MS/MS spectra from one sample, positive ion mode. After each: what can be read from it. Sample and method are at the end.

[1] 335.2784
[85.101, 243] [C6H13+]
[89.060, 999]
[91.074, 32]
[107.070, 68] [C4H11O3+]
[133.086, 311]
[151.096, 61] [C6H15O4+ loss of C12H24O]
[177.112, 38]
[195.123, 187] [C8H19O5+ loss of C10H20]
[335.278, 72] [precursor]
Result: Ion C18H39O5+, likely [M+H]+ of C18H38O5; structure open. Class: Organooxygen compounds. Eluted at 5.0 min.
Ranked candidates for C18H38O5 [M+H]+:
  2-[2-[2-(2-decoxyethoxy)ethoxy]ethoxy]ethanol, CCCCCCCCCCOCCOCCOCCOCCO, p=0.30
  2-[2-[2-[2-(3-methylnonoxy)ethoxy]ethoxy]ethoxy]ethanol, CCCCCCC(C)CCOCCOCCOCCOCCO, p=0.07
  2-[2-[2-[2-(8-methylnonoxy)ethoxy]ethoxy]ethoxy]ethanol, CC(C)CCCCCCCOCCOCCOCCOCCO, p=0.06
  2-[2-[2-[2-(7-methylnonoxy)ethoxy]ethoxy]ethoxy]ethanol, CCC(C)CCCCCCOCCOCCOCCOCCO, p=0.03
  other, p=0.54

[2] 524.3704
[86.096, 187] [C5H12N+]
[104.107, 799] [C5H14NO+]
[125.000, 74] [C2H6O4P+]
[184.073, 999] [C5H15NO4P+]
[506.361, 90] [C26H53NO6P+ loss of H2O]
[524.371, 247] [precursor]
Result: Lipid: LPC 18:0 (C26H54NO7P, [M+H]+). Eluted at 5.5 min.

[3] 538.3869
[86.097, 158] [C5H12N+]
[104.107, 903] [C5H14NO+]
[125.000, 57] [C2H6O4P+]
[184.073, 999] [C5H15NO4P+]
[520.376, 118] [C27H55NO6P+ loss of H2O]
[538.386, 306] [precursor]
Result: [M+H]+ of LPC 19:0, C27H56NO7P (rule-based lipid annotation). Eluted at 5.9 min.

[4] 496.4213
[89.060, 999]
[107.070, 30]
[133.086, 698]
[177.112, 199]
[195.122, 32]
[239.149, 35]
[283.175, 681] [C12H27O7+]
Result: Ion C26H58NO7+, likely [M+NH4]+ of C26H54O7; structure open. Class: Organooxygen compounds. Eluted at 6.7 min.
Ranked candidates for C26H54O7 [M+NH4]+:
  3,6,9,12,15,18-Hexaoxadotriacontan-1-ol, CCCCCCCCCCCCCCOCCOCCOCCOCCOCCOCCO, p=0.30
  CCCCCCCCCCCCC(C)OCCOCCOCCOCCOCCOCCO (in silico), p=0.07
  other, p=0.63

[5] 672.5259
[87.044, 81] [C4H7O2+]
[89.060, 999] [C4H9O2+]
[131.070, 35]
[133.086, 758] [C6H13O3+]
[177.112, 234] [C8H17O4+]
[221.138, 46] [C10H21O5+]
[283.174, 31]
[459.280, 207] [C20H43O11+]
Result: Ion C34H74NO11+, likely [M+NH4]+ of C34H70O11; structure open. Class: Organooxygen compounds. Eluted at 6.6 min.
Ranked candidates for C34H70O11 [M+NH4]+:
  CCCCCCCCCCCCCCOCCOCCOCCOCCOCCOCCOCCOCCOCCOCCO, p=0.28
  CCCCCCCCCCCCC(C)OCCOCCOCCOCCOCCOCCOCCOCCOCCOCCO (in silico), p=0.05
  other, p=0.67

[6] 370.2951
[85.101, 298] [C6H13+]
[89.060, 321]
[93.070, 70] [C7H9+]
[95.049, 36]
[121.065, 767] [C8H9O+]
[133.086, 203]
[139.075, 82] [C8H11O2+]
[147.081, 31]
[165.091, 581] [C10H13O2+]
[209.117, 41]
[227.128, 999] [C12H19O4+ loss of C9H21N]
Result: Ion C21H40NO4+, likely [M+NH4]+ of C21H36O4; structure open. Class: Phenol ethers. Eluted at 5.6 min.
Ranked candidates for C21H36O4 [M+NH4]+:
  CCCCCCC(C)(C)c1ccc(OCCOCCOCCO)cc1, p=0.29
  other, p=0.71

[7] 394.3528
[89.060, 808]
[107.070, 79] [C4H11O3+]
[133.086, 423]
[151.096, 71] [C6H15O4+]
[177.112, 86]
[195.123, 999] [C8H19O5+ loss of C13H29N]
Result: Ion C21H48NO5+, likely [M+NH4]+ of C21H44O5; structure open. Class: Organooxygen compounds. Eluted at 6.3 min.
Ranked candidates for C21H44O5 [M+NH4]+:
  2-[2-[2-(2-tridecoxyethoxy)ethoxy]ethoxy]ethanol, CCCCCCCCCCCCCOCCOCCOCCOCCO, p=0.13
  2-[2-[2-(2-tridecan-7-yloxyethoxy)ethoxy]ethoxy]ethanol, CCCCCCC(CCCCCC)OCCOCCOCCOCCO, p=0.06
  CCCCCCCCCCCC(C)OCCOCCOCCOCCO (in silico), p=0.04
  other, p=0.77

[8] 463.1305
[91.057, 147] [C4H11S+]
[149.044, 52]
[167.055, 160]
[223.064, 541]
[225.043, 541]
[227.022, 103]
[281.050, 89]
[283.031, 84]
[285.009, 166]
[297.082, 71] [C20H10FN2+ loss of C3H12F2O3S]
[299.062, 999] [C16H9F2N2O2+ loss of C7H13FOS]
[355.070, 134]
Result: Ion formula C23H22F3N2O3S+; adduct and structure open. Eluted at 6.4 min.

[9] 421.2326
[141.088, 10]
[146.982, 301] [C2H5NaO4P+]
[203.044, 62] [C6H13NaO4P+]
[221.055, 112] [C6H15NaO5P+]
[321.144, 279] [C12H27NaO6P+ loss of C6H12O]
[421.232, 999] [precursor]
Result: Ion C18H39NaO7P+, likely [M+Na]+ of C18H39O7P; structure open. Class: Organic phosphoric acids and derivatives. Eluted at 5.2 min.
Ranked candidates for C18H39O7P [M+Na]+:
  Tri(butoxyethyl)phosphate, CCCCOCCOP(=O)(OCCOCCCC)OCCOCCCC, p=0.17
  other, p=0.83

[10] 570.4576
[87.044, 42] [C4H7O2+]
[89.060, 999] [C4H9O2+]
[133.086, 683] [C6H13O3+]
[177.112, 228] [C8H17O4+]
[221.139, 36]
[283.175, 42] [C12H27O7+]
[371.227, 345] [C16H35O9+ loss of C13H29N]
Result: Ion C29H64NO9+, likely [M+NH4]+ of C29H60O9; structure open. Class: Organooxygen compounds. Eluted at 6.1 min.
Ranked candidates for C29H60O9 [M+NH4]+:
  CCCCCCCCCCCC(C)OCCOCCOCCOCCOCCOCCOCCOCCO, p=0.26
  CCCCCCCCCCCCCOCCOCCOCCOCCOCCOCCOCCOCCO, p=0.14
  CCCCCCCCCCC(CC)OCCOCCOCCOCCOCCOCCOCCOCCO (in silico), p=0.04
  CCCCCCC(CCCCCC)OCCOCCOCCOCCOCCOCCOCCOCCO (in silico), p=0.03
  other, p=0.53

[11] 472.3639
[85.101, 329] [C6H13+]
[87.977, 55]
[89.060, 698]
[89.898, 49]
[115.086, 45]
[121.065, 615] [C8H9O+]
[133.086, 729]
[147.080, 67] [C10H11O+]
[165.091, 481] [C10H13O2+]
[177.112, 61]
[201.023, 54]
[209.117, 181] [C12H17O3+]
[261.221, 157]
[305.248, 162]
[315.180, 999] [C16H27O6+ loss of C10H23N]
[455.336, 298] [C26H47O6+ loss of NH3]
Result: Ion C26H50NO6+, likely [M+NH4]+ of C26H46O6; structure open. Class: Benzene and substituted derivatives. Eluted at 5.9 min.
Ranked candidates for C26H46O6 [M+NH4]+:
  CCCCCCCC(C)(C)c1ccc(OCCOCCOCCOCCOCCO)cc1 (in silico), p=0.07
  CCCCCCCCCCc1ccc(OCCOCCOCCOCCOCCO)cc1 (in silico), p=0.06
  other, p=0.87

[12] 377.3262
[89.060, 999]
[90.976, 33]
[107.070, 79] [C4H11O3+]
[133.086, 563]
[151.097, 94] [C6H15O4+]
[154.202, 32]
[177.112, 37]
[184.958, 33]
[195.122, 680] [C8H19O5+ loss of C13H26]
[195.970, 38]
[293.853, 35]
Result: Ion C21H45O5+, likely [M+H]+ of C21H44O5; structure open. Class: Organooxygen compounds. Eluted at 6.2 min.
Ranked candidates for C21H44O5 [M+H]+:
  2-[2-[2-(2-tridecoxyethoxy)ethoxy]ethoxy]ethanol, CCCCCCCCCCCCCOCCOCCOCCOCCO, p=0.46
  2-[2-[2-[2-(11-methyldodecoxy)ethoxy]ethoxy]ethoxy]ethanol, CC(C)CCCCCCCCCCOCCOCCOCCOCCO, p=0.03
  other, p=0.51

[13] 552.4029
[86.096, 165] [C5H12N+]
[104.107, 744] [C5H14NO+]
[125.000, 85] [C2H6O4P+]
[184.073, 999] [C5H15NO4P+]
[534.393, 80] [C28H57NO6P+ loss of H2O]
[552.401, 254] [precursor]
Result: Lipid: LPC 20:0 (C28H58NO7P, [M+H]+). The spectrum gives chain length, not branching or attachment site. Eluted at 6.4 min.

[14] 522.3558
[86.097, 190] [C5H12N+]
[104.107, 823] [C5H14NO+]
[125.000, 77] [C2H6O4P+]
[184.073, 999] [C5H15NO4P+]
[504.345, 89] [C26H51NO6P+ loss of H2O]
[522.356, 259] [precursor]
Result: Level 3: LPC 18:1 | C26H52NO7P | [M+H]+. Eluted at 5.0 min.

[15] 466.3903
[81.070, 39]
[82.065, 396] [C5H8N+]
[89.060, 118]
[94.065, 58] [C6H8N+]
[97.065, 88] [C6H9O+]
[133.086, 75]
[133.101, 46] [C10H13+]
[143.085, 41] [C11H11+]
[148.112, 66] [C10H14N+]
[150.128, 62] [C10H16N+]
[160.112, 156] [C11H14N+]
[161.096, 242] [C11H13O+]
[166.122, 57] [C10H16NO+]
[178.123, 999] [C11H16NO+]
[196.133, 182] [C11H18NO2+]
[239.149, 172]
[288.924, 39]
[448.378, 298] [C28H50NO3+ loss of H2O]
Result: Best formula C28H51NO4 as [M+H]+; not identified further. Eluted at 6.8 min.

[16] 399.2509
[83.086, 234] [C6H11+]
[98.984, 137] [H4O4P+]
[101.096, 375] [C6H13O+ (piece *CCOCCCC)]
[124.999, 54] [C2H6O4P+]
[143.010, 163] [C2H8O5P+]
[199.073, 999] [C6H16O5P+]
[299.162, 421] [C12H28O6P+ (piece *OP(=O)(OCCOCCCC)OCCOCCCC)]
[399.253, 85] [precursor]
Result: Tri(butoxyethyl)phosphate, C18H39O7P, [M+H]+, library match (level 2). SMILES CCCCOCCOP(=O)(OCCOCCCC)OCCOCCCC. Compound class: Organic acids and derivatives / Organic phosphoric acids and derivatives. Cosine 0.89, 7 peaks. Eluted at 5.2 min.

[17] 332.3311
[91.054, 344] [C7H7+]
[140.143, 16] [C9H18N+ loss of C14H24]
[149.060, 21]
[195.970, 18]
[240.268, 207] [C16H34N+ loss of C7H8]
[332.331, 999] [precursor]
Result: Ion formula C23H42N+; adduct and structure open. Class: Benzene and substituted derivatives. Eluted at 5.5 min.

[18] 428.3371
[85.101, 69] [C6H13+]
[89.060, 217]
[119.085, 96] [C9H11+]
[121.065, 261] [C8H9O+]
[133.086, 110]
[140.143, 62]
[146.993, 41]
[165.090, 244] [C10H13O2+]
[183.101, 51]
[184.073, 52]
[209.117, 88] [C12H17O3+]
[255.951, 38]
[263.125, 49]
[271.154, 999] [C14H23O5+ loss of C10H23N]
[309.277, 44]
[367.727, 42]
[397.294, 167] [C23H41O5+ loss of CH5N]
[428.334, 188] [precursor]
Result: Ion C24H46NO5+, likely [M+NH4]+ of C24H42O5; structure open. Eluted at 5.6 min.
Ranked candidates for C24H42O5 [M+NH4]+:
  CCOCCOCCOCCOCCOc1ccc(C(C)(C)CC(C)(C)C)cc1, p=0.30
  other, p=0.70

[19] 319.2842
[85.101, 179] [C6H13+]
[89.060, 999]
[103.069, 32]
[107.070, 45] [C4H11O3+]
[133.085, 166]
[134.068, 30]
[138.929, 32]
[151.096, 252] [C6H15O4+ loss of C12H24]
[308.951, 36]
Result: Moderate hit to Triethylene Glycol Monododecyl Ether, CCCCCCCCCCCCOCCOCCOCCO; C18H38O4 as [M+H]+. The formula is firmer than the structure. Chain, branch and double-bond positions are not determined. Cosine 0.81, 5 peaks. Eluted at 5.9 min.

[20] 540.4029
[86.096, 100] [C5H12N+]
[104.107, 999] [C5H14NO+]
[114.055, 30]
[125.000, 74] [C2H6O4P+]
[147.073, 32]
[167.962, 32]
[184.073, 173] [C5H15NO4P+]
[200.952, 31]
[411.035, 33]
[540.401, 276] [precursor]
Result: Ion C27H59NO7P+, likely [M+H]+ of C27H58NO7P; structure open. Eluted at 5.5 min.
Ranked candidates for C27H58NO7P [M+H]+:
  CCCCCCCCCCCCCCCCC(COCC(O)COP(=O)([O-])OCC[N+](C)(C)C)OC (in silico), p=0.12
  CCCCCCCCCCCCCCCCCC(O)COCC(O)COP(=O)([O-])OCC[N+](C)(C)C (in silico), p=0.04
  other, p=0.84

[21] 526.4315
[89.060, 999]
[133.086, 726]
[177.112, 197]
[239.148, 32]
[327.201, 419] [C14H31O8+ loss of C13H29N]
Result: Ion C27H60NO8+, likely [M+NH4]+ of C27H56O8; structure open. Class: Organooxygen compounds. Eluted at 6.1 min.
Ranked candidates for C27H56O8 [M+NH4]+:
  CCCCCCCCCCCCCOCCOCCOCCOCCOCCOCCOCCO, p=0.19
  CCCCCCCCCCCC(C)OCCOCCOCCOCCOCCOCCOCCO (in silico), p=0.10
  other, p=0.71

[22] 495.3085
[90.008, 11]
[114.896, 12]
[166.986, 15]
[184.073, 15]
[369.240, 191] [C22H34NaO3+ loss of C7H10O2]
[479.859, 15]
[495.308, 999] [precursor]
Result: Ion formula C29H44NaO5+; adduct and structure open. Another ion of the same compound would help confirm this. Eluted at 6.9 min.

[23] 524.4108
[86.096, 95] [C5H12N+]
[104.107, 999] [C5H14NO+]
[125.000, 61] [C2H6O4P+]
[184.073, 152] [C5H15NO4P+]
[524.407, 243] [precursor]
Result: Ion formula C27H59NO6P+; adduct and structure open. Class: Glycerophospholipids. Eluted at 6.2 min.

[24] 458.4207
[85.101, 30]
[95.086, 47] [C7H11+]
[96.081, 38] [C6H10N+]
[97.101, 36]
[98.096, 203] [C6H12N+]
[109.101, 36]
[114.091, 41] [C6H12NO+]
[116.107, 66] [C6H14NO+]
[156.138, 292] [C9H18NO+]
[174.149, 913] [C9H20NO2+]
[287.201, 96]
[325.310, 451] [C21H41O2+ loss of C6H15NO2]
[458.420, 999] [precursor]
Result: Ion formula C27H56NO4+; adduct and structure open. Eluted at 6.7 min.

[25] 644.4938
[87.044, 71] [C4H7O2+]
[89.060, 999] [C4H9O2+]
[131.070, 37] [C6H11O3+]
[133.086, 735] [C6H13O3+]
[177.112, 247] [C8H17O4+]
[221.138, 44] [C10H21O5+]
[459.279, 219] [C20H43O11+ loss of C12H27N]
[644.492, 34] [precursor]
Result: Level 3: related to the [M+NH4]+ ion of Polidocanol, CCCCCCCCCCCCOCCOCCOCCOCCOCCOCCOCCOCCOCCO, with +C2H4O (+44.0262 Da). That gives C32H66O11 ([M+NH4]+). The scaffold is a hypothesis. Eluted at 5.5 min.

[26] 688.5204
[87.044, 82] [C4H7O2+]
[89.060, 999] [C4H9O2+]
[131.070, 32] [C6H11O3+]
[133.086, 666] [C6H13O3+]
[177.112, 209] [C8H17O4+]
[221.138, 36] [C10H21O5+]
[503.306, 141] [C22H47O12+ loss of C12H27N]
[688.519, 31] [precursor]
Result: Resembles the [M+NH4]+ spectrum of Polidocanol (CCCCCCCCCCCCOCCOCCOCCOCCOCCOCCOCCOCCOCCO, m/z 600.4681); the precursor differs by +C4H8O2. Ion C34H74NO12+, neutral C34H70O12. Treat the relationship as a lead only. Eluted at 5.5 min.

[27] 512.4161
[89.060, 999] [C4H9O2+]
[133.086, 823] [C6H13O3+]
[140.068, 150]
[177.112, 224] [C8H17O4+]
[221.138, 30]
[239.150, 52]
[283.175, 54] [C12H27O7+]
[327.201, 655] [C14H31O8+ loss of C12H27N]
Result: Ion C26H58NO8+, likely [M+NH4]+ of C26H54O8; structure open. Class: Organooxygen compounds. Eluted at 5.3 min.
Ranked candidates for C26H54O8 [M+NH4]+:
  Dodecylheptaglycol, CCCCCCCCCCCCOCCOCCOCCOCCOCCOCCOCCO, p=0.30
  CCCCCCCCCCC(C)OCCOCCOCCOCCOCCOCCOCCO (in silico), p=0.05
  other, p=0.65

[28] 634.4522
[85.101, 209] [C6H13+ (piece *CCCCCC)]
[87.044, 179] [C4H7O2+]
[89.060, 999] [C4H9O2+ (piece *CCOCCO)]
[121.065, 203] [C8H9O+]
[131.070, 75] [C6H11O3+]
[133.086, 725] [C6H13O3+ (piece *CCOCCOCCO)]
[147.080, 114] [C10H11O+]
[149.096, 59] [C10H13O+]
[165.091, 138] [C10H13O2+]
[175.096, 42] [C8H15O4+]
[177.112, 205] [C8H17O4+ (piece *CCOCCOCCOCCO)]
[209.117, 56] [C12H17O3+]
[247.205, 284] [C17H27O+ (piece *CCOc1ccc(CCCCCCCCC)cc1)]
[291.232, 367] [C19H31O2+ (piece *CCOCCOc1ccc(CCCCCCCCC)cc1)]
[335.258, 75] [C21H35O3+ (piece *CCOCCOCCOc1ccc(CCCCCCCCC)cc1)]
[491.285, 56] [C24H43O10+ (piece *c1ccc(OCCOCCOCCOCCOCCOCCOCCOCCOCCO)cc1)]
[617.425, 155] [C33H61O10+ loss of NH3]
[634.454, 76] [precursor]
Result: C33H60O10, seen as [M+NH4]+. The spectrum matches Nonoxynol-9, CCCCCCCCCc1ccc(OCCOCCOCCOCCOCCOCCOCCOCCOCCO)cc1 (MSI level 2). Belongs to Phenol ethers. Eluted at 5.5 min.

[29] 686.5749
[81.070, 99] [C6H9+]
[83.086, 72] [C6H11+]
[85.101, 66] [C6H13+]
[95.086, 129] [C7H11+]
[97.101, 46] [C7H13+]
[100.044, 51]
[101.040, 474]
[109.101, 70] [C8H13+]
[157.067, 472]
[175.077, 108]
[184.073, 103]
[239.237, 49] [C16H31O+]
[313.273, 224] [C19H37O3+]
[357.281, 52]
[412.310, 49]
[413.307, 999]
[551.502, 129] [C35H67O4+ loss of C8H9NO]
[651.537, 448] [C43H71O4+ loss of H2O + NH3]
Result: Fragments are those of a diacylglycerol. Mass fits DG 16:0_24:6, C43H72O5, as [M+NH4]+. Double-bond positions are not determined. Eluted at 6.7 min.

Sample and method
Sample origin: Tunicata
Instrument: 6545 Q-TOF LC/MS
Preparation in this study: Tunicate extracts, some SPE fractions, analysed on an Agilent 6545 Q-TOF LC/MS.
Sample metadata: method: Agilent 6545 Q-TOF LC/MS; material: tunicate
Data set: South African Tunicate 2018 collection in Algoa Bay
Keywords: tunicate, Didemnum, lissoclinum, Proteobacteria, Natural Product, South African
